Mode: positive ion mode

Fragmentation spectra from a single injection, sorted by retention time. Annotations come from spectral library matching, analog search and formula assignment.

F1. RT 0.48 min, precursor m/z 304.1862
70.0654=0.10(C4H8N+) 72.0810=0.08(C4H10N+) 84.0809=0.08(C5H10N+)
86.0965=1.00(C5H12N+) 110.0713=0.07(C5H8N3+) 120.0655=0.10(C4H10NO3+)
143.1179=0.29(C7H15N2O+) 157.1336=0.70(C8H17N2O+) 171.1128=0.06(C8H15N2O2+)
173.0921=0.08(C7H13N2O3+) 185.1284=0.20(C9H17N2O2+) 187.1441=0.18(C9H19N2O2+)
201.1233=0.07(C9H17N2O3+) 286.1753=0.05(C13H24N3O4+)
C13H26N3O5+; most likely C13H25N3O5 as [M+H]+. No structure assigned. Class: Polypeptides.
Structure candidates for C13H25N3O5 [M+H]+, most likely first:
  Ile-Ala-Thr, CCC(C)C(N)C(=O)NC(C)C(=O)NC(C(=O)O)C(C)O (0.24)
  Leu-Ala-Thr, CC(C)CC(N)C(=O)NC(C)C(=O)NC(C(=O)O)C(C)O (0.06)
  none of these (0.70)

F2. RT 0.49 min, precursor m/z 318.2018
70.0655=0.08(C4H8N+) 72.0811=0.44(C4H10N+) 84.0446=0.05(C4H6NO+)
84.0809=0.07(C5H10N+) 86.0966=1.00(C5H12N+) 102.0550=0.06(C4H8NO2+)
143.1180=0.15(C7H15N2O+) 148.0607=0.07(C5H10NO4+) 157.1338=0.12(C8H17N2O+)
171.1494=0.04(C9H19N2O+) 173.0923=0.05(C7H13N2O3+) 185.1650=0.44(C10H21N2O+)
197.1287=0.06(C10H17N2O2+) 213.1599=0.13(C11H21N2O2+)
C14H28N3O5+; most likely C14H27N3O5 as [M+H]+. No structure assigned.

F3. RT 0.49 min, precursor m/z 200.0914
70.0654=0.23(C4H8N+) 72.0811=0.18(C4H10N+) 84.0810=0.19(C5H10N+)
86.0965=0.32(C5H12N+) 114.0663=0.33 122.0601=0.47(C7H8NO+)
128.9508=0.26 130.0864=0.18(C6H12NO2+) 136.0758=0.52(C8H10NO+)
140.0707=0.98(C7H10NO2+) 146.9615=0.20 154.0863=0.62(C8H12NO2+)
182.0812=1.00(C9H12NO3+) 200.0911=0.79(precursor)
C9H14NO4+; most likely C9H13NO4 as [M+H]+. No structure assigned.

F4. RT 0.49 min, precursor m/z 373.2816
70.0655=0.39(C4H8N+) 72.0811=0.18(C4H10N+) 84.0446=0.10(C4H6NO+)
84.0809=0.51(C5H10N+) 86.0965=1.00(C5H12N+) 110.0713=0.15(C5H8N3+)
114.0663=0.18(C4H8N3O+) 129.1023=0.33(C6H13N2O+) 130.0863=0.37(C6H12NO2+)
147.1129=0.55(C6H15N2O2+) 187.1083=0.11 199.1805=0.31(C11H23N2O+)
260.1966=0.11(C12H26N3O3+) 373.2825=0.30(precursor)
Putatively isoleucylisoleucyllysine (C18H36N4O4, [M+H]+): CCC(C)C(N)C(=O)NC(C(=O)NC(CCCCN)C(=O)O)C(C)CC A positional isomer or stereoisomer could give the same spectrum. (Organic Polymers / Polypeptides)

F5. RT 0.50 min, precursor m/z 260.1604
83.0605=0.29(C4H7N2+) 84.0445=0.26(C4H6NO+) 84.0809=0.19(C5H10N+)
86.0965=1.00(C5H12N+) 129.0659=0.17(C5H9N2O2+) 129.1023=0.08(C6H13N2O+)
132.1020=0.20(C6H14NO2+) 143.1180=0.26(C7H15N2O+) 147.1129=0.07(C6H15N2O2+)
157.1337=0.21(C8H17N2O+) 196.1446=0.17(C10H18N3O+) 197.1285=0.53(C10H17N2O2+)
242.1501=0.68(C11H20N3O3+) 243.1333=0.22(C11H19N2O4+)
C11H22N3O4+; most likely C11H21N3O4 as [M+H]+. No structure assigned. Class: Carboxylic acids and derivatives.
Structure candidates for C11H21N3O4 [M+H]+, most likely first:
  Gln-Ile, CCC(C)C(NC(=O)C(N)CCC(N)=O)C(=O)O (0.10)
  Gln-Leu, CC(C)CC(NC(=O)C(N)CCC(N)=O)C(=O)O (0.06)
  none of these (0.84)

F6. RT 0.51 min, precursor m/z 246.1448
69.0702=0.21(C5H9+) 70.0655=0.30(C4H8N+) 72.0811=0.27(C4H10N+)
84.0809=0.29(C5H10N+) 86.0965=1.00(C5H12N+) 87.0554=0.37(C3H7N2O+)
141.1023=0.50(C7H13N2O+) 143.1180=0.78(C7H15N2O+) 164.1310=0.20
166.0865=0.72(C9H12NO2+) 187.1075=0.36(C8H15N2O3+) 200.1255=0.27
212.0919=0.62 229.1182=0.28(C10H17N2O4+)
C10H20N3O4+; most likely C10H19N3O4 as [M+H]+. No structure assigned. Class: Carboxylic acids and derivatives.

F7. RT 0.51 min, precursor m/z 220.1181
60.0448=0.14 72.0447=0.09(C3H6NO+) 85.0649=0.07(C5H9O+)
86.0965=0.13(C5H12N+) 90.0550=1.00(C3H8NO2+) 98.0237=0.09(C4H4NO2+)
103.0754=0.08(C5H11O2+ (*C(O)C(C)(C)CO)) 116.0343=0.15(C4H6NO3+ (*C(=O)NCCC(=O)O)) 124.0757=0.12(C7H10NO+)
132.1020=0.12 173.1286=0.08 184.0969=0.22(C9H14NO3+)
202.1075=0.31(C9H16NO4+) 220.1183=0.27(precursor)
[M+H]+ of pantothenic acid (C9H17NO5); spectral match. CC(C)(CO)C(O)C(=O)NCCC(=O)O. Compound class: Organooxygen compounds.

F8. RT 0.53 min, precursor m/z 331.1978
70.0655=0.28(C4H8N+) 72.0811=0.13(C4H10N+) 84.0445=0.15(C4H6NO+)
84.0809=0.17(C5H10N+) 86.0966=1.00(C5H12N+) 90.0551=0.27(C3H8NO2+)
129.0659=0.13(C5H9N2O2+) 129.1023=0.13(C6H13N2O+) 148.0606=0.10(C5H10NO4+)
157.1337=0.32(C8H17N2O+) 196.1446=0.27(C10H18N3O+) 197.1287=0.40(C10H17N2O2+)
215.1397=0.12(C10H19N2O3+) 313.1862=0.12(C14H25N4O4+)
C14H27N4O5+; most likely C14H26N4O5 as [M+H]+. No structure assigned.
Structure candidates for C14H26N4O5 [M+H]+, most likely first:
  Leu-Gln-Ala, CC(C)CC(N)C(=O)NC(CCC(N)=O)C(=O)NC(C)C(=O)O (0.16)
  Ile-Gln-Ala, CCC(C)C(N)C(=O)NC(CCC(N)=O)C(=O)NC(C)C(=O)O (0.06)
  none of these (0.78)

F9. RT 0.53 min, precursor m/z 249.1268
55.0548=0.05(C4H7+) 56.0499=0.02(C3H6N+) 70.0655=0.04(C4H8N+)
72.0811=1.00(C4H10N+ valine immonium) 84.0810=0.05(C5H10N+) 86.0965=0.06(C5H12N+)
104.0529=0.07(C4H10NS+) 110.0711=0.02 133.0320=0.05(C5H9O2S+ (*C(CCSC)C(=O)O))
150.0585=0.25(C5H12NO2S+ (*NC(CCSC)C(=O)O)) 155.1179=0.03(C8H15N2O+) 222.0439=0.04
240.0547=0.02 249.1250=0.14(precursor)
Level 2: C10H20N2O3S | [M+H]+ | O=C(O)C(CCSC)NC(=O)C(N)C(C)C. Belongs to Carboxylic acids and derivatives.

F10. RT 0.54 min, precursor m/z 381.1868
70.0654=0.34(C4H8N+) 72.0812=0.67(C4H10N+) 74.0603=0.34(C3H8NO+)
84.0809=0.43(C5H10N+) 86.0965=0.91(C5H12N+) 114.0915=0.92(C6H12NO+)
116.0708=0.46(C5H10NO2+) 120.0807=0.34(C8H10N+) 128.1071=0.95(C7H14NO+)
136.0759=0.33(C8H10NO+) 219.1344=0.65(C9H19N2O4+) 243.1339=0.35(C11H19N2O4+)
261.1446=1.00(C11H21N2O5+) 297.1435=0.34(C14H21N2O5+)
C15H29N2O9+; most likely C15H28N2O9 as [M+H]+. No structure assigned.

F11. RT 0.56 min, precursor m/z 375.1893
70.0655=0.22(C4H8N+) 72.0810=0.14(C4H10N+) 84.0445=0.09(C4H6NO+)
84.0809=0.27(C5H10N+) 86.0965=1.00(C5H12N+) 116.0707=0.07(C5H10NO2+)
129.1023=0.12(C6H13N2O+) 130.0864=0.14(C6H12NO2+) 143.1180=0.11(C7H15N2O+)
147.0766=0.08(C5H11N2O3+) 166.0617=0.07(C7H8N3O2+) 200.1393=0.09(C9H18N3O2+)
201.1234=0.24(C9H17N2O3+) 229.1181=0.08(C10H17N2O4+)
C15H27N4O7+; most likely C15H26N4O7 as [M+H]+. No structure assigned. Class: Polypeptides.

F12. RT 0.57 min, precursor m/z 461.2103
70.0655=0.18(C4H8N+) 72.0811=0.28(C4H10N+) 74.0604=0.05(C3H8NO+)
84.0445=0.08(C4H6NO+) 84.0808=0.16(C5H10N+) 86.0965=0.46(C5H12N+)
114.0664=0.07 129.1020=0.17(C6H13N2O+) 130.0862=0.07(C6H12NO2+)
132.1020=0.08(C6H14NO2+) 143.1180=0.07(C7H15N2O+) 157.1340=0.09(C8H17N2O+)
201.0874=0.07(C8H13N2O4+) 242.1001=1.00(C9H17NNaO5+)
Composition C18H34N2NaO10+; not identified further.

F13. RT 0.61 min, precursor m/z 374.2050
70.0654=0.24(C4H8N+) 72.0811=0.22(C4H10N+) 84.0446=0.28(C4H6NO+)
84.0810=0.24(C5H10N+) 86.0965=1.00(C5H12N+) 114.0662=0.19(C4H8N3O+)
116.0710=0.13(C5H10NO2+) 129.1025=0.14(C6H13N2O+) 130.0499=0.19(C5H8NO3+)
130.0863=0.21(C6H12NO2+) 132.1019=0.12(C6H14NO2+) 147.0764=0.23(C5H11N2O3+)
226.0826=0.17(C9H12N3O4+) 356.1905=0.12
C15H28N5O6+; most likely C15H27N5O6 as [M+H]+. No structure assigned. Class: Polypeptides.

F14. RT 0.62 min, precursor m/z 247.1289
70.0654=0.11(C4H8N+) 72.0810=0.08(C4H10N+) 86.0965=1.00(C5H12N+)
87.0553=0.12(C3H7N2O+) 88.0393=0.36(C3H6NO2+) 132.1019=0.74(C6H14NO2+)
141.1021=0.22(C7H13N2O+) 143.1180=0.09(C7H15N2O+) 166.0863=0.25(C9H12NO2+)
183.1130=0.10(C9H15N2O2+) 187.1077=0.17(C8H15N2O3+) 201.1233=0.43(C9H17N2O3+)
212.0917=0.20(C10H14NO4+) 229.1183=0.08(C10H17N2O4+)
Level 2: aspartylleucine | C10H18N2O5 | [M+H]+ | CC(C)CC(NC(=O)C(N)CC(=O)O)C(=O)O No standard was run, so an isomer is possible. Belongs to Carboxylic acids and derivatives.

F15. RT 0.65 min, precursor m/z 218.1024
60.0449=0.04(C2H6NO+) 71.0494=0.13(C4H7O+) 72.0811=0.09(C4H10N+)
84.0445=0.40(C4H6NO+) 86.0964=0.06(C5H12N+) 102.0550=0.28(C4H8NO2+)
114.0665=0.04 130.0500=1.00(C5H8NO3+) 132.1020=0.06(C6H14NO2+)
148.0605=0.54(C5H10NO4+) 172.0972=0.05(C8H14NO3+) 172.1331=0.08
173.1279=0.04 190.9526=0.05
C9H16NO5+; most likely C9H15NO5 as [M+H]+. No structure assigned. Class: Carboxylic acids and derivatives.
Structure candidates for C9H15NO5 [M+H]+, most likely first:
  2-(butanoylamino)pentanedioic acid, CCCC(=O)NC(CCC(=O)O)C(=O)O (0.43)
  none of these (0.57)

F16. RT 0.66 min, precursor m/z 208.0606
70.0655=0.03 84.0809=0.05 84.9598=0.11
86.0964=0.07 120.0808=0.04(C8H10N+) 129.1023=0.03
131.0494=0.03 143.9970=0.05 144.0442=0.04
146.0601=0.13(C9H8NO+) 149.0600=0.07(C9H9O2+) 162.0551=1.00(C9H8NO2+)
184.9694=0.03 190.0498=0.11(C10H8NO3+)
C10H10NO4+; most likely C10H9NO4 as [M+H]+. No structure assigned.

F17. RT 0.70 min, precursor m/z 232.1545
60.0812=0.07(C3H10N+) 69.0702=0.05(C5H9+) 70.0655=0.02
72.0811=0.05(C4H10N+) 74.0603=0.06(C3H8NO+) 85.0285=0.56(C4H5O2+)
86.0965=1.00(C5H12N+) 87.0998=0.09 118.0861=0.02
132.1019=0.02 144.1021=0.02 173.0809=0.08(C8H13O4+)
186.1126=0.02 232.1543=0.20(precursor)
[M+H]+ of CAR 4:0, C11H21NO4 (rule-based lipid annotation). The spectrum gives chain length, not branching or attachment site.

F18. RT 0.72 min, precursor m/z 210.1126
84.0808=0.12(C5H10N+) 87.0442=0.42(C4H7O2+) 110.0602=0.16(C6H8NO+)
110.0713=0.13 120.0809=0.05(C8H10N+) 124.0758=0.71(C7H10NO+)
126.0222=0.18 151.0388=0.04(C8H7O3+) 156.1153=0.70
164.0699=0.04(C9H10NO2+) 164.0818=0.04 164.1074=0.08(C10H14NO+)
192.1019=0.09(C11H14NO2+) 210.1124=1.00(precursor)
Composition C11H16NO3+; not identified further.

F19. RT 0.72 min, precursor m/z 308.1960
60.0448=0.04(C2H6NO+) 70.0655=0.06(C4H8N+) 72.0811=0.07(C4H10N+)
84.0444=0.04(C4H6NO+) 84.0809=0.34(C5H10N+) 86.0964=0.17(C5H12N+)
126.0913=0.11(C7H12NO+) 129.1021=0.03(C6H13N2O+) 130.0863=0.21(C6H12NO2+)
137.1073=0.17(C8H13N2+) 172.0962=0.04(C8H14NO3+) 188.0711=0.05
266.1866=0.04(C14H24N3O2+) 308.1962=1.00(precursor)
Composition C16H26N3O3+; not identified further. Class: Carboxylic acids and derivatives.
Structure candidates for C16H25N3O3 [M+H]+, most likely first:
  CC(=O)NC(CCCCn1c(C)nc2c1CCCC2)C(=O)O (in silico) (0.09)
  CC(=O)NC(CCCCn1ccnc1C1CCCC1)C(=O)O (in silico) (0.04)
  none of these (0.87)

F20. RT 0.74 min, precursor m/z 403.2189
70.0654=0.29(C4H8N+) 72.0811=0.63(C4H10N+) 84.0446=0.10(C4H6NO+)
84.0810=0.32(C5H10N+) 86.0966=1.00(C5H12N+) 102.0550=0.11(C4H8NO2+)
129.1022=0.09(C6H13N2O+) 173.0927=0.11(C7H13N2O3+) 187.1080=0.19(C8H15N2O3+)
189.1230=0.17(C8H17N2O3+) 197.1288=0.09(C10H17N2O2+) 201.0872=0.18(C8H13N2O4+)
203.1383=0.17(C9H19N2O3+) 215.1392=0.23(C10H19N2O3+)
C17H31N4O7+; most likely C17H30N4O7 as [M+H]+. No structure assigned.

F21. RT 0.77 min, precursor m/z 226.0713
70.0654=0.70(C4H8N+) 84.0808=0.39 87.0442=0.16(C4H7O2+)
120.0806=0.15(C8H10N+) 136.0760=0.58(C8H10NO+) 140.0708=0.18(C7H10NO2+)
152.0711=0.33(C8H10NO2+) 180.0654=1.00(C9H10NO3+) 180.1008=0.17
182.0815=0.43(C9H12NO3+) 207.1132=0.31 208.0609=0.15(C10H10NO4+)
209.1282=0.35 226.0714=0.82(precursor)
C10H12NO5+; most likely C10H11NO5 as [M+H]+. No structure assigned.

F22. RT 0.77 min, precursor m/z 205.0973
118.0651=0.09(C8H8N+) 120.0808=0.02 130.0652=0.01(C9H8N+)
132.0809=0.05(C9H10N+) 142.0652=0.01(C10H8N+) 144.0809=0.13(C10H10N+)
146.0602=0.83(C9H8NO+) 147.0635=0.04 159.0919=0.09(C10H11N2+)
160.0759=0.01(C10H10NO+) 170.0601=0.05(C11H8NO+) 188.0707=1.00(C11H10NO2+)
189.0742=0.06 205.0973=0.02(precursor)
Putatively Tryptophan (C11H12N2O2, [M+H]+): NC(Cc1c[nH]c2ccccc12)C(=O)O Ambiguous: O=C(O)CNCc1c[nH]c2ccccc12 fits too. Compound class: Organoheterocyclic compounds > Indoles and derivatives.

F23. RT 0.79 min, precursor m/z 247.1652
69.0703=0.06(C5H9+) 70.0290=0.05(C3H4NO+) 70.0655=0.09(C4H8N+)
72.0811=0.05(C4H10N+) 84.0810=0.05(C5H10N+) 86.0966=1.00(C5H12N+)
87.0553=0.05(C3H7N2O+) 116.0707=0.10(C5H10NO2+) 132.1021=0.17(C6H14NO2+)
134.0813=0.39(C5H12NO3+) 166.0867=0.07(C9H12NO2+) 201.1025=0.09
201.1236=0.14(C9H17N2O3+) 230.1039=0.09
C11H23N2O4+; most likely C11H22N2O4 as [M+H]+. No structure assigned. Class: Carboxylic acids and derivatives.

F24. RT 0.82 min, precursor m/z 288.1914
70.0655=0.03 72.0811=0.81(C4H10N+) 84.0809=0.10(C5H10N+)
86.0965=0.11(C5H12N+) 118.0863=0.06(C5H12NO2+) 129.1024=0.05(C6H13N2O+)
130.0863=0.07(C6H12NO2+) 143.1180=1.00(C7H15N2O+) 147.1129=0.05(C6H15N2O2+)
171.1129=0.31(C8H15N2O2+) 217.0650=0.03 261.0546=0.17
271.0818=0.04 279.0650=0.06
C13H26N3O4+; most likely C13H25N3O4 as [M+H]+. No structure assigned.
Structure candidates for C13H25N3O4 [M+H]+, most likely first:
  Ala-Val-Val, CC(N)C(=O)NC(C(=O)NC(C(=O)O)C(C)C)C(C)C (0.35)
  Val-Ala-Val, CC(NC(=O)C(N)C(C)C)C(=O)NC(C(=O)O)C(C)C (0.04)
  none of these (0.61)

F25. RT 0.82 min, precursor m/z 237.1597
72.0811=0.53(C4H10N+) 84.0810=0.08(C5H10N+) 86.0965=0.09(C5H12N+)
120.0809=0.75(C8H10N+) 121.0649=0.12(C8H9O+) 132.0808=0.08(C9H10N+)
137.0596=0.10(C8H9O2+) 142.0499=0.10 149.0598=0.44(C9H9O2+)
166.0864=0.74(C9H12NO2+) 192.0654=0.56 192.1016=0.22(C11H14NO2+)
220.1333=1.00(C13H18NO2+) 237.1597=0.59(precursor)
C13H21N2O2+; most likely C13H20N2O2 as [M+H]+. No structure assigned.
Structure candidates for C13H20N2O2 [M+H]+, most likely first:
  N-(4-aminobutyl)-3-(4-hydroxyphenyl)propanimidic acid, NCCCCNC(=O)CCc1ccc(O)cc1 (0.18)
  N-(4-aminobutyl)-3-(2-hydroxyphenyl)propanamide, NCCCCNC(=O)CCc1ccccc1O (0.07)
  none of these (0.75)

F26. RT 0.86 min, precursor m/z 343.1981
70.0655=1.00(C4H8N+) 72.0811=0.43(C4H10N+) 84.0810=0.26(C5H10N+)
86.0964=0.63(C5H12N+) 104.0703=0.08(C4H10NO2+) 110.0710=0.12(C5H8N3+)
112.0754=0.10(C6H10NO+) 116.0709=0.38(C5H10NO2+) 129.1024=0.10(C6H13N2O+)
130.0863=0.10(C6H12NO2+) 162.0550=0.37(C9H8NO2+) 173.0930=0.10(C7H13N2O3+)
229.1544=0.24(C11H21N2O3+) 309.1447=0.22
C15H27N4O5+; most likely C15H26N4O5 as [M+H]+. No structure assigned.

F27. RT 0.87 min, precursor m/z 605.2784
70.0652=0.07(C4H8N+) 84.0448=0.08(C4H6NO+) 86.0966=0.33(C5H12N+)
90.0550=0.17(C3H8NO2+) 102.0550=0.09(C4H8NO2+) 102.8708=0.07
147.0764=0.15(C5H11N2O3+) 149.0280=0.07 173.1286=1.00(C8H17N2O2+)
201.1232=0.43(C9H17N2O3+) 241.0826=0.12 258.1083=0.08(C10H16N3O5+)
Composition C24H41N6O12+; not identified further. Class: Polypeptides.

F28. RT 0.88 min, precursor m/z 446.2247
72.0811=0.47(C4H10N+) 84.0809=0.05(C5H10N+) 86.0965=0.26(C5H12N+)
88.0394=0.18(C3H6NO2+) 143.0451=0.09(C5H7N2O3+) 185.0557=0.29(C7H9N2O4+)
195.0403=0.08(C8H7N2O4+) 202.0829=0.12(C7H12N3O4+) 212.0667=0.14(C8H10N3O4+)
213.0504=0.17(C8H9N2O5+) 217.1550=0.15(C10H21N2O3+) 230.0773=1.00(C8H12N3O5+)
284.1241=0.10(C12H18N3O5+) 329.1445=0.12(C13H21N4O6+)
C18H32N5O8+; most likely C18H31N5O8 as [M+H]+. No structure assigned. Class: Polypeptides.
Structure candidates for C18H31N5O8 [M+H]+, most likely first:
  CC(C)C(NC(=O)C(NC(=O)C(CC(N)=O)NC(=O)C(N)CC(=O)O)C(C)C)C(=O)O (in silico) (0.18)
  none of these (0.82)

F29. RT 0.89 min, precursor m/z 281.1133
72.0811=0.27 84.0810=0.24 86.0965=0.25
88.0394=0.26(C3H6NO2+) 120.0809=1.00(C8H10N+) 129.1022=0.18
136.0760=0.21 166.0863=0.64(C9H12NO2+) 175.0863=0.20(C10H11N2O+)
177.1026=0.10 195.1131=0.13 200.0706=0.26(C12H10NO2+)
221.0926=0.12(C11H13N2O3+) 235.1076=0.19(C12H15N2O3+)
Tentative: Asp-Phe (C13H16N2O5, [M+H]+), NC(CC(=O)O)C(O)=NC(Cc1ccccc1)C(=O)O, or a close isomer. (Carboxylic acids and derivatives)

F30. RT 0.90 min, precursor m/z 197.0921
70.0654=0.11(C4H8N+) 72.0811=0.09(C4H10N+) 84.0810=0.41(C5H10N+)
86.0966=0.17 87.0443=0.18(C4H7O2+) 120.0808=0.24(C8H10N+)
134.0966=0.09 136.0758=1.00(C8H10NO+) 137.0234=0.26(C7H5O3+)
137.0596=0.40(C8H9O2+) 151.0867=0.21(C8H11N2O+) 154.0864=0.16(C8H12NO2+)
179.1178=0.10 197.0927=0.24(precursor)
Composition C9H13N2O3+; not identified further.
